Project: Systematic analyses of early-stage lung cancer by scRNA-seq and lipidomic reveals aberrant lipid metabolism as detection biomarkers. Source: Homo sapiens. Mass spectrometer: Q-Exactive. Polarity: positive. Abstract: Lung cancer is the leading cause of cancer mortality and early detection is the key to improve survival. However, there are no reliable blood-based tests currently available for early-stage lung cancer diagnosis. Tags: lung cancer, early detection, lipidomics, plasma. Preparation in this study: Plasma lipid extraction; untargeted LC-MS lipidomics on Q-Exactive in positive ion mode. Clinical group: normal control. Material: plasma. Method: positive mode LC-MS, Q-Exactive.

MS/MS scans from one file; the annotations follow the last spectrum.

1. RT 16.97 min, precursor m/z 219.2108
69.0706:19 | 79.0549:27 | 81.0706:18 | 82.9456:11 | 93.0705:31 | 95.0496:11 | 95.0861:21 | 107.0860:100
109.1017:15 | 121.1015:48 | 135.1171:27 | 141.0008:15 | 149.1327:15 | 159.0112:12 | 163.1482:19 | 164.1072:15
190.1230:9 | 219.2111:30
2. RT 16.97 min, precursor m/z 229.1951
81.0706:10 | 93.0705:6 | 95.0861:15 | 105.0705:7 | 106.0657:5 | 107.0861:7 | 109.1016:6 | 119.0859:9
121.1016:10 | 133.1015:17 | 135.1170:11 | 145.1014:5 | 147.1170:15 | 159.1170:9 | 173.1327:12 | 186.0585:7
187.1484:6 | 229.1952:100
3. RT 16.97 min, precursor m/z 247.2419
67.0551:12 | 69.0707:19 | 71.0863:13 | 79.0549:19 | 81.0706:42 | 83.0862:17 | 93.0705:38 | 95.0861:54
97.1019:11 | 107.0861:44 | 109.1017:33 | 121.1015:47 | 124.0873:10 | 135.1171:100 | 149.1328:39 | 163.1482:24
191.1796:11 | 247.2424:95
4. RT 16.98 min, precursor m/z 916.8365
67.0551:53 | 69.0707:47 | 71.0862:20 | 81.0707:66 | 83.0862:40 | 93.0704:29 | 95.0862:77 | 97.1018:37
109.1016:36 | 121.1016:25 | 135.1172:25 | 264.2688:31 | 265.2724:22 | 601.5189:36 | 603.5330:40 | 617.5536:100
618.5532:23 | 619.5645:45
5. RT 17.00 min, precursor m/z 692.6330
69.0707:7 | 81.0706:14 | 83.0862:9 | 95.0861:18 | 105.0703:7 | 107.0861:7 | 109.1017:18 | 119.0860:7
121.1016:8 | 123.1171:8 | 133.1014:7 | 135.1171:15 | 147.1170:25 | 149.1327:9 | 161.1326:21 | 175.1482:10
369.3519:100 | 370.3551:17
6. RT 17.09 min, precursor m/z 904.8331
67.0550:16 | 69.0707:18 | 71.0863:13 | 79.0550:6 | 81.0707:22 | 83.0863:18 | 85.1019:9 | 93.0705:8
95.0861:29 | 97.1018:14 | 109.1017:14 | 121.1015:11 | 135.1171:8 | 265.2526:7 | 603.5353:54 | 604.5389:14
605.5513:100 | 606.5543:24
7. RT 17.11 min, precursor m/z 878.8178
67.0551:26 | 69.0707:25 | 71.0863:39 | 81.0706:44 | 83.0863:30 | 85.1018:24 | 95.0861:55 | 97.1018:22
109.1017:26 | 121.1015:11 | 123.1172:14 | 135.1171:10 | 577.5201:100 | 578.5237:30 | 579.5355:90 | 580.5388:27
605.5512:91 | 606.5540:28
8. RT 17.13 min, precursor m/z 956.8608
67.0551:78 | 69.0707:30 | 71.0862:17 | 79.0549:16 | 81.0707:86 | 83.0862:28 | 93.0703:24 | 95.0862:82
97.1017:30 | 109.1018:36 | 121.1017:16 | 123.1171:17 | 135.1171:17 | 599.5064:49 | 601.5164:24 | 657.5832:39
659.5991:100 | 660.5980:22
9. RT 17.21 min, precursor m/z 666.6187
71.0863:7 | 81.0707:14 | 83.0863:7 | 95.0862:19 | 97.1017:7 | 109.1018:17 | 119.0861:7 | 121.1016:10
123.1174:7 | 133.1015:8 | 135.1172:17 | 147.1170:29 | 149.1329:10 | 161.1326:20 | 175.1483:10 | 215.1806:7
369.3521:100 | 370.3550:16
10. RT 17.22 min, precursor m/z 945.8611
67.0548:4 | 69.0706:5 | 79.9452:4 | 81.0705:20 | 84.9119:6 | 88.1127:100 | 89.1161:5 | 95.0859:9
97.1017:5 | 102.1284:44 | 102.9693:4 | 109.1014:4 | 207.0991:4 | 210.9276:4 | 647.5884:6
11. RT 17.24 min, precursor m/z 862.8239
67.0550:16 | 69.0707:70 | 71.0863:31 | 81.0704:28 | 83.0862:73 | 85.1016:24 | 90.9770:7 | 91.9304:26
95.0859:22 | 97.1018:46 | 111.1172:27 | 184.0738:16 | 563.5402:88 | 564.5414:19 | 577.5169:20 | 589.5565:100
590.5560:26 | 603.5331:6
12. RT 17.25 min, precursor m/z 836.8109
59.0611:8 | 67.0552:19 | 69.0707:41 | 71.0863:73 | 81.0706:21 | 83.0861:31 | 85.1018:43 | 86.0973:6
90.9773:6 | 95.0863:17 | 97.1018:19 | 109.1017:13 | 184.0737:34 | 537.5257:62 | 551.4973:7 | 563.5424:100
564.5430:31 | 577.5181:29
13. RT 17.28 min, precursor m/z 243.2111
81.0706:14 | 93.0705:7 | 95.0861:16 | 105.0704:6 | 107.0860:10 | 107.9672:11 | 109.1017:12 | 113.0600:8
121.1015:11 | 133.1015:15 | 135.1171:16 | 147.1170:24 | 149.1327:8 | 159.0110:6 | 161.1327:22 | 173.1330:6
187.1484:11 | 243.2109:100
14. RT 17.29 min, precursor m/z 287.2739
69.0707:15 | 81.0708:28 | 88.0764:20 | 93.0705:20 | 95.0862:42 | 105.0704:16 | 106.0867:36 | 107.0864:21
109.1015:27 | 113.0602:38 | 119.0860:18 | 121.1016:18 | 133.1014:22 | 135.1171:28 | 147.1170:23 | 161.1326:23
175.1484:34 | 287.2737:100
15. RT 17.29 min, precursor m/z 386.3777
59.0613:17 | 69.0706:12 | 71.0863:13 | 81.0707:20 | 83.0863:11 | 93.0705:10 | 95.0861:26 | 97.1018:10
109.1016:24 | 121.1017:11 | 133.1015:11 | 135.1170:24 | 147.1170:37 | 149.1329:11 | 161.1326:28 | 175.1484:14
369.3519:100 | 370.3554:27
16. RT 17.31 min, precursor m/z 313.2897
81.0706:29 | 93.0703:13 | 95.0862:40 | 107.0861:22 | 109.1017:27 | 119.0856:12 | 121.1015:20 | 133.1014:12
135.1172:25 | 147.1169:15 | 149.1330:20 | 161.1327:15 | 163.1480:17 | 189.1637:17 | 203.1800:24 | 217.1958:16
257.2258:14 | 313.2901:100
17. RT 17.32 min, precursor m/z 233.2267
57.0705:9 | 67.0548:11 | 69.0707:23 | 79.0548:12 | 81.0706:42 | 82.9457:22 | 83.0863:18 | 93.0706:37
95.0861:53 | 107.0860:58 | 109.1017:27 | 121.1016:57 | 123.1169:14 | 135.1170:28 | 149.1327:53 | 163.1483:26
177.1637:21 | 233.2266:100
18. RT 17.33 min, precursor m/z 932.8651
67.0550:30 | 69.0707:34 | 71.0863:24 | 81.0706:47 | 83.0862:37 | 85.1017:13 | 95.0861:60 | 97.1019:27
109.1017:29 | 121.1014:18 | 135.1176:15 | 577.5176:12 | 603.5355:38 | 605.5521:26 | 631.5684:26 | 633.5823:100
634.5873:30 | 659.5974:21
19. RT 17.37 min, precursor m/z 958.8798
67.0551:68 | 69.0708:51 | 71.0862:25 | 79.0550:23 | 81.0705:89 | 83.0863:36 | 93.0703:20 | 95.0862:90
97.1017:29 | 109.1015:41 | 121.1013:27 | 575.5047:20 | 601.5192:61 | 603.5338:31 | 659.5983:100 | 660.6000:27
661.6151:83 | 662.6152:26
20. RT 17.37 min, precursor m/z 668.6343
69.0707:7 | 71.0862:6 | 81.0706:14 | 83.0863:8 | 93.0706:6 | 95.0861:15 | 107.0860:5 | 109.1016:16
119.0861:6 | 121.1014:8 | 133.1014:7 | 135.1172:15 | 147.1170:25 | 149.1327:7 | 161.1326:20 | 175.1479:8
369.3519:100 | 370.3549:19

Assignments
1 (219.2108): Composition C16H27+; not identified further. Estimated probability 0.99.
Peak assignments: 69.0706 C5H9+ (C11H18 lost) | 79.0549 C6H7+ (C10H20 lost) | 81.0706 C6H9+ (C10H18 lost) | 93.0705 C7H9+ (C9H18 lost) | 95.0861 C7H11+ (C9H16 lost) | 107.0860 C8H11+ (C8H16 lost) | 109.1017 C8H13+ (C8H14 lost) | 121.1015 C9H13+ (C7H14 lost) | 135.1171 C10H15+ (C6H12 lost) | 149.1327 C11H17+ (C5H10 lost) | 163.1482 C12H19+ (C4H8 lost) | 219.2111 C16H27+ (precursor)
2 (229.1951): Composition C17H25+; not identified further.
Peak assignments: 81.0706 C6H9+ (C11H16 lost) | 93.0705 C7H9+ (C10H16 lost) | 95.0861 C7H11+ (C10H14 lost) | 105.0705 C8H9+ (C9H16 lost) | 107.0861 C8H11+ (C9H14 lost) | 109.1016 C8H13+ (C9H12 lost) | 119.0859 C9H11+ (C8H14 lost) | 121.1016 C9H13+ (C8H12 lost) | 133.1015 C10H13+ (C7H12 lost) | 135.1170 C10H15+ (C7H10 lost) | 145.1014 C11H13+ (C6H12 lost) | 147.1170 C11H15+ (C6H10 lost) | 159.1170 C12H15+ (C5H10 lost) | 173.1327 C13H17+ (C4H8 lost) | 187.1484 C14H19+ (C3H6 lost) | 229.1952 C17H25+ (precursor)
3 (247.2419): Composition C18H31+; not identified further. Estimated probability 1.00.
Peak assignments: 67.0551 C5H7+ (C13H24 lost) | 69.0707 C5H9+ (C13H22 lost) | 71.0863 C5H11+ (C13H20 lost) | 79.0549 C6H7+ (C12H24 lost) | 81.0706 C6H9+ (C12H22 lost) | 83.0862 C6H11+ (C12H20 lost) | 93.0705 C7H9+ (C11H22 lost) | 95.0861 C7H11+ (C11H20 lost) | 97.1019 C7H13+ (C11H18 lost) | 107.0861 C8H11+ (C10H20 lost) | 109.1017 C8H13+ (C10H18 lost) | 121.1015 C9H13+ (C9H18 lost) | 135.1171 C10H15+ (C8H16 lost) | 149.1328 C11H17+ (C7H14 lost) | 163.1482 C12H19+ (C6H12 lost) | 191.1796 C14H23+ (C4H8 lost) | 247.2424 C18H31+ (precursor)
4 (916.8365): Composition C58H110NO6+; not identified further. Class: Glycerolipids.
Peak assignments: 67.0551 C5H7+ | 69.0707 C5H9+ | 71.0862 C5H11+ | 81.0707 C6H9+ | 83.0862 C6H11+ | 93.0704 C7H9+ | 95.0862 C7H11+ | 97.1018 C7H13+ | 109.1016 C8H13+ | 121.1016 C9H13+ | 135.1172 C10H15+ | 264.2688 C18H34N+ | 601.5189 C39H69O4+ | 617.5536 C40H73O4+ | 618.5532 C39H72NO4+
5 (692.6330): CE 20:3, C47H78O2, [M+NH4]+; cholesteryl ester by its class-specific fragments.
Peak assignments: 69.0707 C5H9+ | 81.0706 C6H9+ | 83.0862 C6H11+ | 95.0861 C7H11+ | 105.0703 C8H9+ | 107.0861 C8H11+ | 109.1017 C8H13+ | 119.0860 C9H11+ | 121.1016 C9H13+ | 123.1171 C9H15+ | 133.1014 C10H13+ | 135.1171 C10H15+ | 147.1170 C11H15+ | 149.1327 C11H17+ | 161.1326 C12H17+ | 175.1482 C13H19+ | 369.3519 C27H45+
6 (904.8331): triacylglycerol; TG 54:2; C57H106O6; [M+NH4]+.
Peak assignments: 67.0550 C5H7+ | 69.0707 C5H9+ | 71.0863 C5H11+ | 79.0550 C6H7+ | 81.0707 C6H9+ | 83.0863 C6H11+ | 85.1019 C6H13+ | 93.0705 C7H9+ | 95.0861 C7H11+ | 97.1018 C7H13+ | 109.1017 C8H13+ | 121.1015 C9H13+ | 135.1171 C10H15+ | 265.2526 C18H33O+ | 603.5353 C39H71O4+ | 605.5513 C39H73O4+
7 (878.8178): Lipid: TG 52:1 (C55H104O6, [M+NH4]+).
Peak assignments: 67.0551 C5H7+ | 69.0707 C5H9+ | 71.0863 C5H11+ | 81.0706 C6H9+ | 83.0863 C6H11+ | 85.1018 C6H13+ | 95.0861 C7H11+ | 97.1018 C7H13+ | 109.1017 C8H13+ | 121.1015 C9H13+ | 123.1172 C9H15+ | 135.1171 C10H15+ | 577.5201 C37H69O4+ | 579.5355 C37H71O4+ | 605.5512 C39H73O4+
8 (956.8608): Composition C61H114NO6+; not identified further. Estimated probability 1.00.
Peak assignments: 67.0551 C5H7+ | 69.0707 C5H9+ | 71.0862 C5H11+ | 79.0549 C6H7+ | 81.0707 C6H9+ | 83.0862 C6H11+ | 93.0703 C7H9+ | 95.0862 C7H11+ | 97.1017 C7H13+ | 109.1018 C8H13+ | 121.1017 C9H13+ | 123.1171 C9H15+ | 135.1171 C10H15+ | 599.5064 C39H67O4+ | 657.5832 C43H77O4+ | 659.5991 C43H79O4+ | 660.5980 C42H78NO4+
9 (666.6187): CE 18:2, C45H76O2, [M+NH4]+; cholesteryl ester by its class-specific fragments.
Peak assignments: 71.0863 C5H11+ | 81.0707 C6H9+ | 83.0863 C6H11+ | 95.0862 C7H11+ | 97.1017 C7H13+ | 109.1018 C8H13+ | 119.0861 C9H11+ | 121.1016 C9H13+ | 123.1174 C9H15+ | 133.1015 C10H13+ | 135.1172 C10H15+ | 147.1170 C11H15+ | 149.1329 C11H17+ | 161.1326 C12H17+ | 175.1483 C13H19+ | 215.1806 C16H23+ | 369.3521 C27H45+
10 (945.8611): Composition C59H113N2O6+; not identified further. Another ion of the same compound would help confirm this.
Peak assignments: 69.0706 C5H9+ | 81.0705 C6H9+ | 88.1127 C5H14N+ | 95.0859 C7H11+ | 97.1017 C7H13+ | 102.1284 C6H16N+ | 109.1014 C8H13+
11 (862.8239): Composition C55H108NO5+; not identified further. Estimated probability 1.00.
Peak assignments: 67.0550 C5H7+ | 69.0707 C5H9+ | 71.0863 C5H11+ | 81.0704 C6H9+ | 83.0862 C6H11+ | 85.1016 C6H13+ | 95.0859 C7H11+ | 97.1018 C7H13+ | 111.1172 C8H15+ | 563.5402 C37H71O3+ | 589.5565 C39H73O3+ | 590.5560 C38H72NO3+
12 (836.8109): The ion is best explained as C53H106NO5+.
Peak assignments: 67.0552 C5H7+ | 69.0707 C5H9+ | 71.0863 C5H11+ | 81.0706 C6H9+ | 83.0861 C6H11+ | 85.1018 C6H13+ | 86.0973 C5H12N+ | 95.0863 C7H11+ | 97.1018 C7H13+ | 109.1017 C8H13+ | 537.5257 C35H69O3+ | 563.5424 C37H71O3+
13 (243.2111): Composition C18H27+; not identified further. Estimated probability 1.00.
Peak assignments: 81.0706 C6H9+ (C12H18 lost) | 93.0705 C7H9+ (C11H18 lost) | 95.0861 C7H11+ (C11H16 lost) | 105.0704 C8H9+ (C10H18 lost) | 107.0860 C8H11+ (C10H16 lost) | 109.1017 C8H13+ (C10H14 lost) | 121.1015 C9H13+ (C9H14 lost) | 133.1015 C10H13+ (C8H14 lost) | 135.1171 C10H15+ (C8H12 lost) | 147.1170 C11H15+ (C7H12 lost) | 149.1327 C11H17+ (C7H10 lost) | 161.1327 C12H17+ (C6H10 lost) | 173.1330 C13H17+ (C5H10 lost) | 187.1484 C14H19+ (C4H8 lost) | 243.2109 C18H27+ (precursor)
14 (287.2739): Composition C21H35+; not identified further.
Peak assignments: 69.0707 C5H9+ | 81.0708 C6H9+ | 93.0705 C7H9+ (C14H26 lost) | 95.0862 C7H11+ (C14H24 lost) | 105.0704 C8H9+ (C13H26 lost) | 107.0864 C8H11+ (C13H24 lost) | 109.1015 C8H13+ (C13H22 lost) | 119.0860 C9H11+ (C12H24 lost) | 121.1016 C9H13+ (C12H22 lost) | 133.1014 C10H13+ (C11H22 lost) | 135.1171 C10H15+ (C11H20 lost) | 147.1170 C11H15+ (C10H20 lost) | 161.1326 C12H17+ (C9H18 lost) | 175.1484 C13H19+ (C8H16 lost) | 287.2737 C21H35+ (precursor)
15 (386.3777): Composition C27H48N+; not identified further. Estimated probability 1.00.
Peak assignments: 69.0706 C5H9+ | 71.0863 C5H11+ | 81.0707 C6H9+ | 83.0863 C6H11+ | 93.0705 C7H9+ | 95.0861 C7H11+ | 97.1018 C7H13+ | 109.1016 C8H13+ | 121.1017 C9H13+ | 133.1015 C10H13+ | 135.1170 C10H15+ | 147.1170 C11H15+ | 149.1329 C11H17+ | 161.1326 C12H17+ | 175.1484 C13H19+ | 369.3519 C27H45+ (NH3 lost)
16 (313.2897): Composition C23H37+; not identified further.
Peak assignments: 81.0706 C6H9+ | 93.0703 C7H9+ | 95.0862 C7H11+ | 107.0861 C8H11+ | 109.1017 C8H13+ | 119.0856 C9H11+ (C14H26 lost) | 121.1015 C9H13+ (C14H24 lost) | 133.1014 C10H13+ (C13H24 lost) | 135.1172 C10H15+ (C13H22 lost) | 147.1169 C11H15+ (C12H22 lost) | 149.1330 C11H17+ (C12H20 lost) | 161.1327 C12H17+ (C11H20 lost) | 163.1480 C12H19+ (C11H18 lost) | 189.1637 C14H21+ (C9H16 lost) | 203.1800 C15H23+ (C8H14 lost) | 217.1958 C16H25+ (C7H12 lost) | 313.2901 C23H37+ (precursor)
17 (233.2267): Composition C17H29+; not identified further.
Peak assignments: 57.0705 C4H9+ (C13H20 lost) | 67.0548 C5H7+ (C12H22 lost) | 69.0707 C5H9+ (C12H20 lost) | 79.0548 C6H7+ (C11H22 lost) | 81.0706 C6H9+ (C11H20 lost) | 83.0863 C6H11+ (C11H18 lost) | 93.0706 C7H9+ (C10H20 lost) | 95.0861 C7H11+ (C10H18 lost) | 107.0860 C8H11+ (C9H18 lost) | 109.1017 C8H13+ (C9H16 lost) | 121.1016 C9H13+ (C8H16 lost) | 123.1169 C9H15+ (C8H14 lost) | 135.1170 C10H15+ (C7H14 lost) | 149.1327 C11H17+ (C6H12 lost) | 163.1483 C12H19+ (C5H10 lost) | 177.1637 C13H21+ (C4H8 lost) | 233.2266 C17H29+ (precursor)
Candidates for C17H30O [M+H-H2O]+, with the chance of each: heptadeca-7,9,12-trien-6-ol, CCCCC=CCC=CC=CC(O)CCCCC 0.11 | C=CCCCCCC(O)C=CC=CCCCCC (in silico) 0.04 | other 0.85
18 (932.8651): Composition C59H114NO6+; not identified further. Estimated probability 1.00.
Peak assignments: 67.0550 C5H7+ | 69.0707 C5H9+ | 71.0863 C5H11+ | 81.0706 C6H9+ | 83.0862 C6H11+ | 85.1017 C6H13+ | 95.0861 C7H11+ | 97.1019 C7H13+ | 109.1017 C8H13+ | 121.1014 C9H13+ | 135.1176 C10H15+ | 603.5355 C39H71O4+ | 605.5521 C39H73O4+ | 631.5684 C41H75O4+ | 633.5823 C41H77O4+ | 659.5974 C43H79O4+
19 (958.8798): Composition C61H116NO6+; not identified further. Class: Glycerolipids. Estimated probability 0.99.
Peak assignments: 67.0551 C5H7+ | 69.0708 C5H9+ | 71.0862 C5H11+ | 79.0550 C6H7+ | 81.0705 C6H9+ | 83.0863 C6H11+ | 93.0703 C7H9+ | 95.0862 C7H11+ | 97.1017 C7H13+ | 109.1015 C8H13+ | 121.1013 C9H13+ | 575.5047 C37H67O4+ | 601.5192 C39H69O4+ | 603.5338 C39H71O4+ | 659.5983 C43H79O4+ | 661.6151 C43H81O4+ | 662.6152 C42H80NO4+
20 (668.6343): cholesteryl ester; CE 18:1; C45H78O2; [M+NH4]+.
Peak assignments: 69.0707 C5H9+ | 71.0862 C5H11+ | 81.0706 C6H9+ | 83.0863 C6H11+ | 93.0706 C7H9+ | 95.0861 C7H11+ | 107.0860 C8H11+ | 109.1016 C8H13+ | 119.0861 C9H11+ | 121.1014 C9H13+ | 133.1014 C10H13+ | 135.1172 C10H15+ | 147.1170 C11H15+ | 149.1327 C11H17+ | 161.1326 C12H17+ | 175.1479 C13H19+ | 369.3519 C27H45+
